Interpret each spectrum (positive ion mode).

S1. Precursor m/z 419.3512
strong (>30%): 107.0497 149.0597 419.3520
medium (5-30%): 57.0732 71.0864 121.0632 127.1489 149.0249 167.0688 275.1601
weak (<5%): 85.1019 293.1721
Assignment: Ion formula C27H47O3+; adduct and structure open. Possibly formed in the source. Confidence 0.93. Observed at 8.2 min.
Peak formulas, by exact mass: 71.0864 C5H11+; 85.1019 C6H13+; 107.0497 C7H7O+; 127.1489 C9H19+; 149.0597 C9H9O2+; 419.3520 C27H47O3+ (precursor)

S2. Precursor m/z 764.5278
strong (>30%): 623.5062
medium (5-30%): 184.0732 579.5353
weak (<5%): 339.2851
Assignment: Ion formula C43H75NO8P+; adduct and structure open. Confidence 0.98. Observed at 6.1 min.
Peak formulas, by exact mass: 184.0732 C5H15NO4P+; 579.5353 C37H71O4+; 623.5062 C41H67O4+

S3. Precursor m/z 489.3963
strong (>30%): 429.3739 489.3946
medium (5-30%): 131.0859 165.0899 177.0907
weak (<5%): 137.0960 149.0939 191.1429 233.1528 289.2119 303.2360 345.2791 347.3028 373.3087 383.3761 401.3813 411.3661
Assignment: Ion formula C31H53O4+; adduct and structure open. Confidence 0.98. Observed at 5.7 min.
Peak formulas, by exact mass: 131.0859 C10H11+; 137.0960 C9H13O+; 165.0899 C10H13O2+; 177.0907 C11H13O2+; 191.1429 C13H19O+; 345.2791 C23H37O2+; 429.3739 C29H49O2+ loss of C2H4O2; 489.3946 C31H53O4+ (precursor)

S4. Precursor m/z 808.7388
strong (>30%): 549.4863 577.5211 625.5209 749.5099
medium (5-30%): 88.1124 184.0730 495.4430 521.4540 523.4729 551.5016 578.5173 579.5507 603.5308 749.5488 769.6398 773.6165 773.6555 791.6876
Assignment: Ion formula C50H98NO6+; adduct and structure open. Class: Glycerolipids. Confidence 0.96. Observed at 9.6 min.
Peak formulas, by exact mass: 184.0730 C9H12O4+•; 495.4430 C31H59O4+; 521.4540 C33H61O4+; 523.4729 C33H63O4+; 549.4863 C35H65O4+; 551.5016 C35H67O4+; 577.5211 C37H69O4+; 578.5173 C36H68NO4+

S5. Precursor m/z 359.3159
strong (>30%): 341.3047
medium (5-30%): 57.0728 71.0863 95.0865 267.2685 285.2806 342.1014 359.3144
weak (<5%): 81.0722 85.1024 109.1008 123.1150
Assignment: [M+H]+ of C21H42O4. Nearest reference: MG 18:0; the fit is partial. Observed at 3.7 min.
Peak formulas, by exact mass: 71.0863 C5H11+; 95.0865 C7H11+; 109.1008 C8H13+; 267.2685 C18H35O+ loss of C3H8O3; 341.3047 C21H41O3+ loss of H2O; 359.3144 C21H43O4+ (precursor)

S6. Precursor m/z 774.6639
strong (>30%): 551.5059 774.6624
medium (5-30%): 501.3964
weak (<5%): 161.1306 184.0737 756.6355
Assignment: Ion formula C48H88NO6+; adduct and structure open. Class: Glycerolipids. Confidence 0.95. Observed at 9.6 min.
Peak formulas, by exact mass: 501.3964 C32H53O4+; 774.6624 C48H88NO6+ (precursor)

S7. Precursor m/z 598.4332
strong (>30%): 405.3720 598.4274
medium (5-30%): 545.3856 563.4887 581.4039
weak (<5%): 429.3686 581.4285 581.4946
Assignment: C33H60NO8+; most likely C33H56O8 as [M+NH4]+. No structure assigned. Confidence 0.93. Observed at 3.8 min.
Possible structures for C33H56O8 [M+NH4]+ (probability): 21% CCCCCCCCCCCCCCCCCCCCCc1cc(O)cc(OC2OC(C(=O)O)C(O)C(O)C2O)c1 (in silico); 79% none of these
Peak formulas, by exact mass: 405.3720 C27H49O2+; 545.3856 C33H53O6+ loss of 2 H2O + NH3; 581.4039 C33H57O8+ loss of NH3; 598.4274 C33H60NO8+ (precursor)

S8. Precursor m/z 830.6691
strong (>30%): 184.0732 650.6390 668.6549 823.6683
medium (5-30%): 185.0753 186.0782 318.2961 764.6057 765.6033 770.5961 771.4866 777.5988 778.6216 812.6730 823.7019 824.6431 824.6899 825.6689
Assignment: PC 39:1, C47H92NO8P, [M+H]+; phosphatidylcholine by its class-specific fragments. Observed at 8.0 min.
Peak formulas, by exact mass: 184.0732 C5H15NO4P+; 668.6549 C42H86NO4+; 764.6057 C46H85O6P+•; 765.6033 C45H84NO6P+•

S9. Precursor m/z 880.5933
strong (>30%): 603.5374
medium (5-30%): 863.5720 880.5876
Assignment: Ion formula C45H87NO13P+; adduct and structure open. Confidence 0.99. Observed at 5.8 min.

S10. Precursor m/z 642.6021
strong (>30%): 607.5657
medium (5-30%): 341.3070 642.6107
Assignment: Ion formula C39H80NO5+; adduct and structure open. Confidence 1.00. Observed at 8.9 min.
Peak formulas, by exact mass: 607.5657 C39H75O4+ loss of H2O + NH3

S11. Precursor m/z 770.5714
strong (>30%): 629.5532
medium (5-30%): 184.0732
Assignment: Ion formula C43H81NO8P+; adduct and structure open. Class: Glycerophospholipids. Confidence 0.92. Observed at 7.2 min.
Peak formulas, by exact mass: 184.0732 C5H15NO4P+; 629.5532 C41H73O4+

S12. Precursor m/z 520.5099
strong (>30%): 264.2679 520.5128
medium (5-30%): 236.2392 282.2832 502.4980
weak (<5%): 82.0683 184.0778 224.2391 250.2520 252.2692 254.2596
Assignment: Fragments are those of a ceramide. Mass fits Cer 34:1;O2, C34H67NO3, as [M+H-H2O]+. Observed at 6.9 min.
Peak formulas, by exact mass: 252.2692 C17H34N+; 264.2679 C18H34N+; 502.4980 C34H64NO+ loss of H2O; 520.5128 C34H66NO2+ (precursor)

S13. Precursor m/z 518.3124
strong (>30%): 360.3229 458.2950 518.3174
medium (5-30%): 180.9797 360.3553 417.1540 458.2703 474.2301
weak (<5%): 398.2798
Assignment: No annotation. Observed at 4.6 min.

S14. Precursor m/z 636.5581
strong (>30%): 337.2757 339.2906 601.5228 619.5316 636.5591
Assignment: Ion formula C39H74NO5+; adduct and structure open. Class: Glycerolipids. Confidence 1.00. Observed at 7.6 min.
Peak formulas, by exact mass: 339.2906 C21H39O3+; 601.5228 C39H69O4+ loss of H2O + NH3; 619.5316 C39H71O5+ loss of NH3; 636.5591 C39H74NO5+ (precursor)

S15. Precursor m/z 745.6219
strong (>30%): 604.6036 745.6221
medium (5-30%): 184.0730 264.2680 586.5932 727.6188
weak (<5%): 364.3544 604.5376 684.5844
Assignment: Ion formula C42H86N2O6P+; adduct and structure open. Confidence 1.00. Observed at 7.8 min.
Peak formulas, by exact mass: 184.0730 C5H15NO4P+; 264.2680 C18H34N+; 586.5932 C40H76NO+; 604.6036 C40H78NO2+; 745.6221 C42H86N2O6P+ (precursor)

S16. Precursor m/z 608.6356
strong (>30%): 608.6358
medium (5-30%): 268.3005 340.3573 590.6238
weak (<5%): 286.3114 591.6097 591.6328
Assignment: C40H82NO2+; most likely C40H81NO2 as [M+H]+. No structure assigned. Confidence 1.00. Observed at 8.9 min.
Possible structures for C40H81NO2 [M+H]+ (probability): 30% N-[(2S,3R)-3-hydroxyoctadecan-2-yl]docosanamide, CCCCCCCCCCCCCCCCCCCCCC(=O)NC(C)C(O)CCCCCCCCCCCCCCC; 5% CCCCCCCCCCCCCCCCCCCCCC(=O)NC(CO)CCCCCCCCCCCCCCCC (in silico); 65% none of these
Peak formulas, by exact mass: 268.3005 C18H38N+; 286.3114 C18H40NO+; 340.3573 C22H46NO+; 590.6238 C40H80NO+ loss of H2O; 591.6097 C40H79O2+ loss of NH3; 608.6358 C40H82NO2+ (precursor)

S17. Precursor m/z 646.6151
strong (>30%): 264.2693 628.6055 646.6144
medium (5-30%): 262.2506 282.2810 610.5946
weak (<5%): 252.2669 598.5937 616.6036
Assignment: Lipid: Cer 42:3;O2 (C42H79NO3, [M+H]+). Sum composition; the individual chains are not resolved. Observed at 8.2 min.
Peak formulas, by exact mass: 264.2693 C18H34N+; 610.5946 C42H76NO+ loss of 2 H2O; 616.6036 C41H78NO2+ loss of CH2O; 628.6055 C42H78NO2+ loss of H2O; 646.6144 C42H80NO3+ (precursor)

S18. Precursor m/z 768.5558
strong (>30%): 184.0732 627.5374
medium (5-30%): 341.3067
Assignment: Ion formula C43H79NO8P+; adduct and structure open. Confidence 1.00. Observed at 6.9 min.
Peak formulas, by exact mass: 184.0732 C5H15NO4P+; 341.3067 C21H41O3+; 627.5374 C41H71O4+

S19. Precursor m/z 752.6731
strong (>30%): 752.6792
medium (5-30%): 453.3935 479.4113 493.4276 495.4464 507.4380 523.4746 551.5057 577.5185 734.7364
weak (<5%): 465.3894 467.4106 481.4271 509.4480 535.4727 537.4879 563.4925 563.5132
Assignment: C46H90NO6+; most likely C46H86O6 as [M+NH4]+. No structure assigned. Confidence 0.96. Observed at 9.7 min.
Peak formulas, by exact mass: 453.3935 C28H53O4+; 467.4106 C29H55O4+; 479.4113 C30H55O4+; 481.4271 C30H57O4+; 493.4276 C31H57O4+; 507.4380 C32H59O4+; 523.4746 C33H63O4+; 535.4727 C34H63O4+; 537.4879 C34H65O4+; 551.5057 C35H67O4+; 563.4925 C35H65NO4+•; 577.5185 C37H69O4+; 752.6792 C46H90NO6+ (precursor)

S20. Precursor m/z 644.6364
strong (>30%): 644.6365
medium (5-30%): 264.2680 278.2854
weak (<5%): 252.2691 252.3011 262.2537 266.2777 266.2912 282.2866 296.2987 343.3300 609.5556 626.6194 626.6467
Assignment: Ion formula C43H82NO2+; adduct and structure open. Class: Sphingolipids. Confidence 0.99. Observed at 8.7 min.
Peak formulas, by exact mass: 252.2691 C17H34N+; 262.2537 C18H32N+; 264.2680 C18H34N+; 278.2854 C19H36N+; 626.6194 C43H80NO+ loss of H2O; 644.6365 C43H82NO2+ (precursor)

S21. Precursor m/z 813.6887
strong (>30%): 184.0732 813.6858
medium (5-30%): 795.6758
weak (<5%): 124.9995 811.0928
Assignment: Fragments are those of a sphingomyelin. Mass fits SM 42:2;O2, C47H93N2O6P, as [M+H]+. Sum composition; the individual chains are not resolved. Observed at 7.7 min.
Peak formulas, by exact mass: 124.9995 C2H6O4P+; 184.0732 C5H15NO4P+; 795.6758 C47H92N2O5P+ loss of H2O; 813.6858 C47H94N2O6P+ (precursor)

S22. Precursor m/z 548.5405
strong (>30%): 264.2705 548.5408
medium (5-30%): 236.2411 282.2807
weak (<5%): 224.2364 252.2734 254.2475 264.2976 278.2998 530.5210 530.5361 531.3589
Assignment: Head-group and chain ions give ceramide: Cer 18:1;O2/18:0, C36H71NO3, [M+H-H2O]+. Observed at 7.5 min.
Peak formulas, by exact mass: 224.2364 C15H30N+; 254.2475 C16H32NO+; 282.2807 C18H36NO+; 548.5408 C36H70NO2+ (precursor)

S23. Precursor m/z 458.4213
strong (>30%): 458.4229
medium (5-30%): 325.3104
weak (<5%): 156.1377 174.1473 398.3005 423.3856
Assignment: Ion formula C27H56NO4+; adduct and structure open. Confidence 0.99. Observed at 5.0 min.
Peak formulas, by exact mass: 156.1377 C9H18NO+; 325.3104 C21H41O2+; 423.3856 C27H51O3+ loss of H2O + NH3; 458.4229 C27H56NO4+ (precursor)

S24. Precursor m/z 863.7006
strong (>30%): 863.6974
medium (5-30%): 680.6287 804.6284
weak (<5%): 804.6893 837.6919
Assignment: Lipid SM 44:2;O2 (C49H97N2O6P, [M+Na]+); chains and positions are not fixed. Confidence 0.97. Observed at 8.3 min.
Peak formulas, by exact mass: 804.6284 C46H88NNaO6P+ loss of C3H9N; 863.6974 C49H97N2NaO6P+ (precursor)

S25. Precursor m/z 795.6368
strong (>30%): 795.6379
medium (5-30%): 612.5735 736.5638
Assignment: C44H89N2NaO6P+; most likely C44H89N2O6P as [M+Na]+. No structure assigned. Confidence 0.97. Observed at 7.6 min.
Peak formulas, by exact mass: 612.5735 C41H74NO2+; 736.5638 C41H80NNaO6P+ loss of C3H9N; 795.6379 C44H89N2NaO6P+ (precursor)

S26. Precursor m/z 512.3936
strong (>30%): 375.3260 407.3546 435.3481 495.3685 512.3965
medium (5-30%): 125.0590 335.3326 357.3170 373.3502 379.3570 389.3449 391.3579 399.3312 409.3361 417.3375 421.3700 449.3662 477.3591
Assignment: C29H54NO6+; most likely C29H50O6 as [M+NH4]+. No structure assigned. Confidence 0.95. Observed at 4.9 min.
Peak formulas, by exact mass: 125.0590 C7H9O2+; 335.3326 C23H43O+; 375.3260 C25H43O2+; 379.3570 C25H47O2+; 391.3579 C26H47O2+; 417.3375 C27H45O3+ loss of C2H9NO3; 421.3700 C27H49O3+ loss of C2H5NO3; 435.3481 C27H47O4+ loss of C2H7NO2; 477.3591 C29H49O5+ loss of H2O + NH3; 495.3685 C29H51O6+ loss of NH3; 512.3965 C29H54NO6+ (precursor)

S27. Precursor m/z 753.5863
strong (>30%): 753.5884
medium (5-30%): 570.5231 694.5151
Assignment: Lipid SM 36:1;O2 (C41H83N2O6P, [M+Na]+); chains and positions are not fixed. Confidence 0.95. Observed at 6.6 min.
Peak formulas, by exact mass: 694.5151 C38H74NNaO6P+ loss of C3H9N; 753.5884 C41H83N2NaO6P+ (precursor)

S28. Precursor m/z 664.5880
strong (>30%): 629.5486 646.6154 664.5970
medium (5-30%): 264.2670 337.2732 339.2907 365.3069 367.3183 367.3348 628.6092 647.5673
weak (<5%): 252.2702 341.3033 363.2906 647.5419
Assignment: Formula only (level 4): ion C41H78NO5+; adduct uncertain. Observed at 8.2 min.
Peak formulas, by exact mass: 264.2670 C18H34N+; 337.2732 C21H37O3+; 339.2907 C21H39O3+; 341.3033 C21H41O3+; 367.3183 C23H43O3+; 629.5486 C41H73O4+ loss of H2O + NH3

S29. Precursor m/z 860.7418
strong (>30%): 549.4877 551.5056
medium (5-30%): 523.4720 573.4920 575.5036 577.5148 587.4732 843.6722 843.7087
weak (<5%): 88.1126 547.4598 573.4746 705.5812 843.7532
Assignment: Ion formula C53H98NO7+; adduct and structure open. Confidence 0.99. Observed at 9.7 min.
Peak formulas, by exact mass: 523.4720 C33H63O4+; 549.4877 C35H65O4+; 575.5036 C37H67O4+; 843.7087 C53H95O7+ loss of NH3

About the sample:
Source: Homo sapiens
Run details: material: plasma
Data set: Metabolomics Workbench ST000708 - GNPS - Metabolic effects of weight reduction of very low energy diet vs dietary counseling
Tags: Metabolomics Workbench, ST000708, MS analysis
